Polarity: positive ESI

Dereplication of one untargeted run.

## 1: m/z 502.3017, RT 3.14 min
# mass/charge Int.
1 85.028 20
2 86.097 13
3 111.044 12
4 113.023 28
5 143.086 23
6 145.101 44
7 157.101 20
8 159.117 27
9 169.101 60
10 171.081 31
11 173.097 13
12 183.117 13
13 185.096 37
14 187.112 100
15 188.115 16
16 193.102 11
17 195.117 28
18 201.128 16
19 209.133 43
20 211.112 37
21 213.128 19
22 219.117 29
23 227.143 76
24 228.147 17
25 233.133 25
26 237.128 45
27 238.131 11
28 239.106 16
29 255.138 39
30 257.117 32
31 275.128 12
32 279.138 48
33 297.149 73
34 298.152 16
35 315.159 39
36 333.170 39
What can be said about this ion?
Likely formula C25H40O9 ([M+NH4]+, ion C25H44NO9+).
Peak assignments: 85.028: C4H5O2+; 111.044: C6H7O2+; 113.023: C5H5O3+; 143.086: C11H11+; 145.101: C11H13+; 157.101: C12H13+; 159.117: C12H15+; 169.101: C13H13+; 171.081: C12H11O+; 173.097: C12H13O+; 183.117: C14H15+; 185.096: C13H13O+; 187.112: C13H15O+; 193.102: C15H13+; 195.117: C15H15+; 201.128: C14H17O+; 209.133: C16H17+; 211.112: C15H15O+; 213.128: C15H17O+; 219.117: C17H15+; 227.143: C16H19O+; 233.133: C18H17+; 237.128: C17H17O+; 239.106: C16H15O2+; 255.138: C17H19O2+; 257.117: C16H17O3+; 275.128: C16H19O4+

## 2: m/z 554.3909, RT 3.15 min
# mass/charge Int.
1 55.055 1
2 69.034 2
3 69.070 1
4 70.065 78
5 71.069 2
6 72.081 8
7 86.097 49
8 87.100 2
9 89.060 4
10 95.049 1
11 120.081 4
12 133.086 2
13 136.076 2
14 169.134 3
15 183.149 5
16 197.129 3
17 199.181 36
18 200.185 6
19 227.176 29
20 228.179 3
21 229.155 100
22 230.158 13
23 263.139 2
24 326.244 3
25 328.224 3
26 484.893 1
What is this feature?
Likely formula C28H51N5O6 ([M+H]+, ion C28H52N5O6+). Likely class: Polypeptides.
Peak assignments: 70.065: C4H8N+; 72.081: C4H10N+; 86.097: C5H12N+; 183.149: C10H19N2O+; 199.181: C11H23N2O+; 227.176: C12H23N2O2+; 229.155: C11H21N2O3+

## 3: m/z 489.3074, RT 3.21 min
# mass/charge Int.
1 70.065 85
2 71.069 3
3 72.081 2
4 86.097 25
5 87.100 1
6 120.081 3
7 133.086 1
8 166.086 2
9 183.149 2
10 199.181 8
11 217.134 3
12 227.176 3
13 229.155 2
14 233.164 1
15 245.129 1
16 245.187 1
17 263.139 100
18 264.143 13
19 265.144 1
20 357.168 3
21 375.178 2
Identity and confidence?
Likely formula C26H40N4O5 ([M+H]+, ion C26H41N4O5+). Likely class: Polypeptides.
Peak assignments: 70.065: C4H8N+; 86.097: C5H12N+; 199.181: C11H23N2O+; 263.139: C14H19N2O3+

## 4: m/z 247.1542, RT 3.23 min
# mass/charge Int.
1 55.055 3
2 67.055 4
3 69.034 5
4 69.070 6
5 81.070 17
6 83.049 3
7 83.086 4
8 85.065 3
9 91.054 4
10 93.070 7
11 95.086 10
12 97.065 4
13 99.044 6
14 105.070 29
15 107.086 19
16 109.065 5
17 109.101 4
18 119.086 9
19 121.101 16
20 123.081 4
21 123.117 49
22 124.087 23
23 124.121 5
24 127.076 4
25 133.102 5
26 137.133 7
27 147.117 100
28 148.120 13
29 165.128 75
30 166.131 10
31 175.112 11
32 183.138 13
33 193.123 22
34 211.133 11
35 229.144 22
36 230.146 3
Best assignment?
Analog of FA 12:2;O2; mass difference +18.0106, +H2O. That gives C12H23O5+. Treat the relationship as a lead only.
Peak assignments: 55.055: C4H7+; 67.055: C5H7+; 69.070: C5H9+; 81.070: C6H9+; 83.049: C5H7O+; 83.086: C6H11+; 85.065: C5H9O+; 91.054: C7H7+; 93.070: C7H9+; 95.086: C7H11+; 97.065: C6H9O+; 105.070: C8H9+; 107.086: C8H11+; 109.065: C7H9O+; 109.101: C8H13+; 119.086: C9H11+; 121.101: C9H13+; 123.081: C8H11O+; 123.117: C9H15+; 127.076: C7H11O2+; 133.102: C10H13+; 137.133: C10H17+; 147.117: C11H15+; 165.128: C11H17O+ loss of CH6O4; 175.112: C12H15O+ loss of H8O4; 183.138: C11H19O2+ loss of CH2O2 + H2O; 193.123: C12H17O2+ loss of 3 H2O; 211.133: C12H19O3+ loss of 2 H2O; 229.144: C12H21O4+ loss of H2O

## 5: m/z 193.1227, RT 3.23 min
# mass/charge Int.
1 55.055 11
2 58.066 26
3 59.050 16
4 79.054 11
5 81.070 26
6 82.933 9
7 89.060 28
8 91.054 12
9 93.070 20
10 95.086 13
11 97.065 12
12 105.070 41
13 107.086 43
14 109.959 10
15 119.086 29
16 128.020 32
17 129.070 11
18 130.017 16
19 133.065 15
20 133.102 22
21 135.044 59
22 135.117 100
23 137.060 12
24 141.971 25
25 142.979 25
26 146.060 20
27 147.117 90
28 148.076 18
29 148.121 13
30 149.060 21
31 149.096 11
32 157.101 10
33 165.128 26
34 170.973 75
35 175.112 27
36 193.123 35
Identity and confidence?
The ion is C12H17O2+. May be an in-source fragment.
Peak assignments: 55.055: C4H7+; 59.050: C3H7O+; 79.054: C6H7+; 81.070: C6H9+; 91.054: C7H7+; 93.070: C7H9+; 95.086: C7H11+ loss of C5H6O2; 97.065: C6H9O+ loss of C6H8O; 105.070: C8H9+ loss of C4H8O2; 107.086: C8H11+ loss of C4H6O2; 119.086: C9H11+ loss of C3H6O2; 129.070: C10H9+ loss of C2H8O2; 133.065: C9H9O+ loss of C3H8O; 133.102: C10H13+ loss of C2H4O2; 135.044: C8H7O2+ loss of C4H10; 135.117: C10H15+ loss of C2H2O2; 137.060: C8H9O2+ loss of C4H8; 147.117: C11H15+ loss of CH2O2; 149.060: C9H9O2+ loss of C3H8; 149.096: C10H13O+ loss of C2H4O; 157.101: C12H13+ loss of 2 H2O; 165.128: C11H17O+ loss of CO; 175.112: C12H15O+ loss of H2O; 193.123: precursor

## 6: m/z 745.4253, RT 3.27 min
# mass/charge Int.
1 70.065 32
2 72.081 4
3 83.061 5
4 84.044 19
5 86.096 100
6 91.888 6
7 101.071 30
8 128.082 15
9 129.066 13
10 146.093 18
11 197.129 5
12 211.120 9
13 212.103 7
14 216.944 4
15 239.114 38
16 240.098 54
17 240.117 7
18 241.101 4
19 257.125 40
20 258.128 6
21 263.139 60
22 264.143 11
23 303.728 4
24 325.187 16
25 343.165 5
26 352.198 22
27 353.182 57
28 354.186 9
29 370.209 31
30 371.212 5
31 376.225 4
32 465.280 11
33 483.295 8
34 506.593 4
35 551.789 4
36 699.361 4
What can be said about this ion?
Likely formula C36H56N8O9 ([M+H]+, ion C36H57N8O9+). Likely class: Polypeptides.
Peak assignments: 70.065: C4H8N+; 72.081: C4H10N+; 83.061: C4H7N2+; 84.044: C4H6NO+; 86.096: C5H12N+; 101.071: C4H9N2O+; 128.082: C5H10N3O+; 129.066: C5H9N2O2+; 146.093: C5H12N3O2+; 197.129: C10H17N2O2+; 211.120: C9H15N4O2+; 212.103: C9H14N3O3+; 240.098: C10H14N3O4+; 257.125: C10H17N4O4+; 263.139: C14H19N2O3+; 376.225: C21H26N7+

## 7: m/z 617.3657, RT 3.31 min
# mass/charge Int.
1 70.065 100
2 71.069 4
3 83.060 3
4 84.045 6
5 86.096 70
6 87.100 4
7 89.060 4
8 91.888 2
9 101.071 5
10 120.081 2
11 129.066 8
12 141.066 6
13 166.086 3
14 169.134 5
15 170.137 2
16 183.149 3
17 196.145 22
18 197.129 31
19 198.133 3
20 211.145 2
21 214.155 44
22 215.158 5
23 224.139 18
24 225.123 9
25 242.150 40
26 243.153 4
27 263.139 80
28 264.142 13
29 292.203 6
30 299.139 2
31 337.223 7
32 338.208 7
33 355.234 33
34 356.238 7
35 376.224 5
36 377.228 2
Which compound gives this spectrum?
Likely formula C31H48N6O7 ([M+H]+, ion C31H49N6O7+). Likely class: Polypeptides.
Peak assignments: 70.065: C4H8N+; 84.045: C4H6NO+; 86.096: C5H12N+; 101.071: C4H9N2O+; 129.066: C5H9N2O2+; 141.066: C6H9N2O2+; 169.134: C9H17N2O+; 196.145: C10H18N3O+; 197.129: C10H17N2O2+; 214.155: C10H20N3O2+; 224.139: C11H18N3O2+; 225.123: C11H17N2O3+; 242.150: C11H20N3O3+; 263.139: C14H19N2O3+; 292.203: C16H26N3O2+; 338.208: C17H28N3O4+; 355.234: C17H31N4O4+; 376.224: C20H30N3O4+

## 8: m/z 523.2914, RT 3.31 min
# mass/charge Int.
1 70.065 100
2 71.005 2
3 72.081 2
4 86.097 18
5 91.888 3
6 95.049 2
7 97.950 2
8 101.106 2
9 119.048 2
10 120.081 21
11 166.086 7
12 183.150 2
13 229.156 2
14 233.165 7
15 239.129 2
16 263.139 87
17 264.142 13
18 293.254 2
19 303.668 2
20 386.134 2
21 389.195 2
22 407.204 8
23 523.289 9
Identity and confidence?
Likely formula C29H38N4O5 ([M+H]+, ion C29H39N4O5+).
Possible structures for C29H38N4O5 [M+H]+ (probability): CCC(C)C(NC(=O)C(N)Cc1ccccc1)C(=O)N1CCCC1C(=O)NC(Cc1ccccc1)C(=O)O (in silico), p=0.05; CC(C)CC(N)C(=O)NC(Cc1ccccc1)C(=O)N1CCCC1C(=O)NC(Cc1ccccc1)C(=O)O (in silico), p=0.05; CC(C)CC(NC(=O)C(N)Cc1ccccc1)C(=O)N1CCCC1C(=O)NC(Cc1ccccc1)C(=O)O (in silico), p=0.03; something else, p=0.87
Peak assignments: 70.065: C4H8N+; 86.097: C5H12N+; 120.081: C8H10N+; 166.086: C9H12NO2+; 233.165: C14H21N2O+; 263.139: C14H19N2O3+; 523.289: precursor

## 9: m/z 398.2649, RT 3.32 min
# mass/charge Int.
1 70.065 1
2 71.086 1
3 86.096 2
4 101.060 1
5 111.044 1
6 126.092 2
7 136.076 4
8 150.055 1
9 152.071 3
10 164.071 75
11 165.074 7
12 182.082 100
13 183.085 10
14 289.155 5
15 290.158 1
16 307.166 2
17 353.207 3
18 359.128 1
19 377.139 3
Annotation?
Formula C20H35N3O5 ([M+H]+), rings plus double bonds: 5. No structure assigned.
Peak assignments: 136.076: C8H10NO+; 164.071: C9H10NO2+; 182.082: C9H12NO3+

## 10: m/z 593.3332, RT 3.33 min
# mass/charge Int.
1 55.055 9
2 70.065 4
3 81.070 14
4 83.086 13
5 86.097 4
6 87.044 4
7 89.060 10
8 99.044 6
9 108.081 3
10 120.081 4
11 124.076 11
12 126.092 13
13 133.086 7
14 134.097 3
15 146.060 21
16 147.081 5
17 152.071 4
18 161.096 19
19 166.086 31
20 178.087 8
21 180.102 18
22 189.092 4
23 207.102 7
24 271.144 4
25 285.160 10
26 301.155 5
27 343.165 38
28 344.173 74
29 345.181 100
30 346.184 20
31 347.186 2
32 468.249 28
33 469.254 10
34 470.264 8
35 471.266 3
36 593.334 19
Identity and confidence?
Likely formula C33H44N4O6 ([M+H]+, ion C33H45N4O6+). Likely class: Tetrapyrroles and derivatives.
Possible structures for C33H44N4O6 [M+H]+ (probability): Urobilinogen, CCC1=C(C)C(Cc2[nH]c(Cc3[nH]c(CC4NC(=O)C(C)=C4CC)c(C)c3CCC(=O)O)c(CCC(=O)O)c2C)NC1=O, p=0.52; CCC1=C(C)C(Cc2[nH]c(Cc3[nH]c(CC4NC(=O)C(CC)=C4C)c(C)c3CCC(=O)O)c(CCC(=O)O)c2C)NC1=O, p=0.04; something else, p=0.44
Peak assignments: 55.055: C4H7+; 81.070: C6H9+; 83.086: C6H11+; 99.044: C5H7O2+; 124.076: C7H10NO+; 126.092: C7H12NO+; 146.060: C9H8NO+; 147.081: C10H11O+; 161.096: C11H13O+; 166.086: C9H12NO2+; 178.087: C10H12NO2+; 180.102: C10H14NO2+; 189.092: C12H13O2+; 207.102: C12H15O3+; 285.160: C17H21N2O2+; 301.155: C17H21N2O3+; 343.165: C19H23N2O4+; 344.173: C19H24N2O4+•; 345.181: C19H25N2O4+; 468.249: C26H34N3O5+; 470.264: C26H36N3O5+; 593.334: precursor

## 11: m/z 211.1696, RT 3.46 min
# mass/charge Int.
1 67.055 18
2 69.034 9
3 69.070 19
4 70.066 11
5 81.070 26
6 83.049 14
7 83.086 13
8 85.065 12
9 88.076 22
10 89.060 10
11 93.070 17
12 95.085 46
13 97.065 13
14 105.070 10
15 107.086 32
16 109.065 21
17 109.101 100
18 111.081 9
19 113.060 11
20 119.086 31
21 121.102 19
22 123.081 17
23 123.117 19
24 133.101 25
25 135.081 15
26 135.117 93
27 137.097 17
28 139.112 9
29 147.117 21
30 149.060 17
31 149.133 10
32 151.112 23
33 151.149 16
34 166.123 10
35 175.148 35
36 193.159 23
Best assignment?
Formula only (level 4): ion C13H23O2+; adduct uncertain.
Peak assignments: 67.055: C5H7+; 69.034: C4H5O+; 69.070: C5H9+; 81.070: C6H9+; 83.049: C5H7O+; 83.086: C6H11+; 85.065: C5H9O+; 93.070: C7H9+; 95.085: C7H11+; 97.065: C6H9O+; 105.070: C8H9+; 107.086: C8H11+; 109.065: C7H9O+; 109.101: C8H13+; 111.081: C7H11O+; 113.060: C6H9O2+ loss of C7H14; 121.102: C9H13+ loss of C4H10O2; 123.081: C8H11O+ loss of C5H12O; 123.117: C9H15+ loss of C4H8O2; 133.101: C10H13+ loss of C3H10O2; 135.117: C10H15+ loss of C3H8O2; 137.097: C9H13O+ loss of C4H10O; 139.112: C9H15O+ loss of C4H8O; 147.117: C11H15+ loss of C2H8O2; 149.133: C11H17+ loss of C2H6O2; 151.112: C10H15O+ loss of C3H8O; 151.149: C11H19+ loss of C2H4O2; 175.148: C13H19+ loss of 2 H2O; 193.159: C13H21O+ loss of H2O

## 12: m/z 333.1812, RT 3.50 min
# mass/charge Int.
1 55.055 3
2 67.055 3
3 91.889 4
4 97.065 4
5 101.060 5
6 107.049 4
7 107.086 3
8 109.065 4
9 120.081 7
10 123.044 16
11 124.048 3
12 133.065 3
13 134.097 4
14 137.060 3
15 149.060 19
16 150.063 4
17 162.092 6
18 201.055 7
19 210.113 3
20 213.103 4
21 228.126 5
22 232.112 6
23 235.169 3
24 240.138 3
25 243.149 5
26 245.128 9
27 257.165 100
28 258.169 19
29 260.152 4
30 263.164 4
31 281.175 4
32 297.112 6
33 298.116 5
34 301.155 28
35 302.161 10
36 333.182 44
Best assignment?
Likely formula C18H24N2O4 ([M+H]+, ion C18H25N2O4+).
Peak assignments: 97.065: C6H9O+; 101.060: C5H9O2+; 120.081: C8H10N+; 123.044: C7H7O2+; 134.097: C9H12N+; 149.060: C9H9O2+; 162.092: C10H12NO+; 201.055: C12H9O3+; 213.103: C13H13N2O+; 232.112: C17H14N+; 243.149: C15H19N2O+ loss of C3H6O3; 245.128: C14H17N2O2+ loss of C4H8O2; 257.165: C16H21N2O+ loss of C2H4O3; 301.155: C17H21N2O3+ loss of CH4O; 333.182: precursor

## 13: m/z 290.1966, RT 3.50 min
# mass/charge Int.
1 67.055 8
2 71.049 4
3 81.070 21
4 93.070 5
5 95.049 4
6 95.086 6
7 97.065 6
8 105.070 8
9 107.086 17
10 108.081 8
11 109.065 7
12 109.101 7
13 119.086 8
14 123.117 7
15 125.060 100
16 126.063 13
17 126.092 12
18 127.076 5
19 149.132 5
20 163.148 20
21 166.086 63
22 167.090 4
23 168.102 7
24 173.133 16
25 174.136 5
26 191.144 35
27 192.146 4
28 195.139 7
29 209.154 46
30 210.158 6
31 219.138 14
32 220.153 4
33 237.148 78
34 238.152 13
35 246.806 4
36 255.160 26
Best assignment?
Likely formula C14H24O5 ([M+NH4]+, ion C14H28NO5+).
Peak assignments: 67.055: C5H7+; 81.070: C6H9+; 93.070: C7H9+; 95.049: C6H7O+; 95.086: C7H11+; 97.065: C6H9O+; 105.070: C8H9+; 107.086: C8H11+; 109.065: C7H9O+; 109.101: C8H13+; 119.086: C9H11+; 123.117: C9H15+; 125.060: C7H9O2+; 127.076: C7H11O2+; 149.132: C11H17+; 163.148: C12H19+; 173.133: C13H17+; 191.144: C13H19O+ loss of CH9NO4; 195.139: C12H19O2+ loss of C2H9NO3; 209.154: C13H21O2+ loss of CH7NO3; 219.138: C14H19O2+ loss of H9NO3; 237.148: C14H21O3+ loss of 2 H2O + NH3; 255.160: C14H23O4+ loss of H2O + NH3

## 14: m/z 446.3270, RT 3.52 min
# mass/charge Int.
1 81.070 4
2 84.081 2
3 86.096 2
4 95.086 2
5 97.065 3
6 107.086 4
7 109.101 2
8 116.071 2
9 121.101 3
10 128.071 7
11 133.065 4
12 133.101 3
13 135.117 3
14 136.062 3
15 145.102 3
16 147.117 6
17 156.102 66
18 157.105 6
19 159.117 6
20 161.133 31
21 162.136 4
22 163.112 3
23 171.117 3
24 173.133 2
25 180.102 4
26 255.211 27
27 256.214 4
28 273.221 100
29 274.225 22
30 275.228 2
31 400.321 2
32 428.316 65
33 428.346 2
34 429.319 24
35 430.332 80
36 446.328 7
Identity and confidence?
The ion is C27H44NO4+. Likely class: Steroids and steroid derivatives.
Peak assignments: 128.071: C6H10NO2+; 133.065: C9H9O+; 147.117: C11H15+; 156.102: C8H14NO2+; 159.117: C12H15+; 161.133: C12H17+; 180.102: C10H14NO2+; 255.211: C19H27+; 273.221: C19H29O+; 428.316: C27H42NO3+ loss of H2O; 446.328: precursor

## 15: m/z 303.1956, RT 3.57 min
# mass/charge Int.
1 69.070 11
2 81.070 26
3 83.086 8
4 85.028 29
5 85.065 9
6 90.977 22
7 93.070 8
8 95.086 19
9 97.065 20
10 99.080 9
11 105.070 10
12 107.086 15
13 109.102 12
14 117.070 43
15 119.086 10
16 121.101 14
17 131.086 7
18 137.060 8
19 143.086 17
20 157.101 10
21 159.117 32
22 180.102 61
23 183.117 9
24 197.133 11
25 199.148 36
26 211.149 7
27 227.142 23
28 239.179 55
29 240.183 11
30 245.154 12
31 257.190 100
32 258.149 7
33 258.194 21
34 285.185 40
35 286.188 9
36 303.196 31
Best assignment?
The ion is C19H27O3+.
Peak assignments: 69.070: C5H9+; 81.070: C6H9+; 83.086: C6H11+; 85.028: C4H5O2+; 85.065: C5H9O+; 93.070: C7H9+; 95.086: C7H11+; 97.065: C6H9O+; 99.080: C6H11O+; 105.070: C8H9+; 107.086: C8H11+; 109.102: C8H13+; 117.070: C9H9+; 119.086: C9H11+; 121.101: C9H13+; 131.086: C10H11+; 137.060: C8H9O2+; 143.086: C11H11+; 157.101: C12H13+; 159.117: C12H15+; 183.117: C14H15+; 197.133: C15H17+; 199.148: C15H19+; 211.149: C16H19+ loss of C3H8O3; 227.142: C16H19O+ loss of C3H8O2; 239.179: C18H23+ loss of CH2O2 + H2O; 245.154: C16H21O2+ loss of C3H6O; 257.190: C18H25O+ loss of CH2O2; 285.185: C19H25O2+ loss of H2O; 303.196: precursor

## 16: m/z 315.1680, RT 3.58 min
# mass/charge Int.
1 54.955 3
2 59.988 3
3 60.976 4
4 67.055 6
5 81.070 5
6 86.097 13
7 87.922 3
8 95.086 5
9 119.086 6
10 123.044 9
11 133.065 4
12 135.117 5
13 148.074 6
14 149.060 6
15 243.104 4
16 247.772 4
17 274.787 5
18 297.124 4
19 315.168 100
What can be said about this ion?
The ion is C16H24N2NaO3+. This ion alone may not settle the call.
Peak assignments: 67.055: C5H7+; 81.070: C6H9+; 86.097: C5H12N+; 95.086: C7H11+; 119.086: C9H11+; 123.044: C7H7O2+; 133.065: C9H9O+; 135.117: C10H15+; 148.074: C7H11NNaO+; 149.060: C9H9O2+; 315.168: precursor

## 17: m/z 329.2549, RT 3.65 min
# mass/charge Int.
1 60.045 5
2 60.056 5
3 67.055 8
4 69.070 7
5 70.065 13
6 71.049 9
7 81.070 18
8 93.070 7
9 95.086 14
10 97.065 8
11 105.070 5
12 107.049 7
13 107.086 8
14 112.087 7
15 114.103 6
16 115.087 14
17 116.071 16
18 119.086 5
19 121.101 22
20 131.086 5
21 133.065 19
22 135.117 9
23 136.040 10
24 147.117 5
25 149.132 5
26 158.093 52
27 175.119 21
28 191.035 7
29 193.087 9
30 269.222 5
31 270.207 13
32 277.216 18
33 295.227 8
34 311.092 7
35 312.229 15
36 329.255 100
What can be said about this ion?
Likely formula C16H32N4O3 ([M+H]+, ion C16H33N4O3+). Likely class: Carboxylic acids and derivatives.
Possible structures for C16H32N4O3 [M+H]+ (probability): C10:0 N-Acyl Arginine, CCCCCCCCCC(=O)NC(CCCNC(=N)N)C(=O)O (in silico), p=0.12; something else, p=0.88
Peak assignments: 60.045: C2H6NO+; 67.055: C5H7+; 69.070: C5H9+; 70.065: C4H8N+; 71.049: C4H7O+; 81.070: C6H9+; 93.070: C7H9+; 95.086: C7H11+; 97.065: C6H9O+; 105.070: C8H9+; 107.049: C7H7O+; 107.086: C8H11+; 112.087: C5H10N3+; 114.103: C5H12N3+; 115.087: C5H11N2O+; 116.071: C5H10NO2+; 119.086: C9H11+; 121.101: C9H13+; 131.086: C10H11+; 133.065: C9H9O+; 135.117: C10H15+; 136.040: C7H6NO2+; 147.117: C11H15+; 149.132: C11H17+; 158.093: C6H12N3O2+; 175.119: C6H15N4O2+; 269.222: C15H29N2O2+ loss of CH4N2O; 270.207: C15H28NO3+ loss of CH5N3; 312.229: C16H30N3O3+ loss of NH3; 329.255: precursor

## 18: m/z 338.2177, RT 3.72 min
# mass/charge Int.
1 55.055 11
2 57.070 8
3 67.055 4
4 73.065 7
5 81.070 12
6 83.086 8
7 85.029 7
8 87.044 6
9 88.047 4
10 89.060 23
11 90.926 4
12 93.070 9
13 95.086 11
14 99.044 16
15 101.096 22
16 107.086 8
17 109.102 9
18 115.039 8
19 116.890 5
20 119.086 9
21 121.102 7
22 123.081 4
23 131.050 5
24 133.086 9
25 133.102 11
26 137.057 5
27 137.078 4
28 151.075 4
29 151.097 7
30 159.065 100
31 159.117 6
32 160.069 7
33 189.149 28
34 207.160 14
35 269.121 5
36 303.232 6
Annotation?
Likely formula C15H28O7 ([M+NH4]+, ion C15H32NO7+).
Possible structures for C15H28O7 [M+NH4]+ (probability): CCCCOCCOCCOCCOC(=O)CCCC(=O)O (in silico), p=0.07; CCCCOCCOCCOCCOC(=O)C(C)OC(C)=O (in silico), p=0.04; something else, p=0.89
Peak assignments: 55.055: C4H7+; 57.070: C4H9+; 67.055: C5H7+; 73.065: C4H9O+; 81.070: C6H9+; 83.086: C6H11+; 85.029: C4H5O2+; 87.044: C4H7O2+; 89.060: C4H9O2+; 93.070: C7H9+; 95.086: C7H11+; 99.044: C5H7O2+; 101.096: C6H13O+; 107.086: C8H11+; 109.102: C8H13+; 115.039: C5H7O3+; 119.086: C9H11+; 121.102: C9H13+; 123.081: C8H11O+; 131.050: C9H7O+; 133.086: C6H13O3+; 133.102: C10H13+; 151.075: C9H11O2+; 151.097: C6H15O4+; 159.065: C7H11O4+; 159.117: C12H15+; 189.149: C10H21O3+; 207.160: C10H23O4+
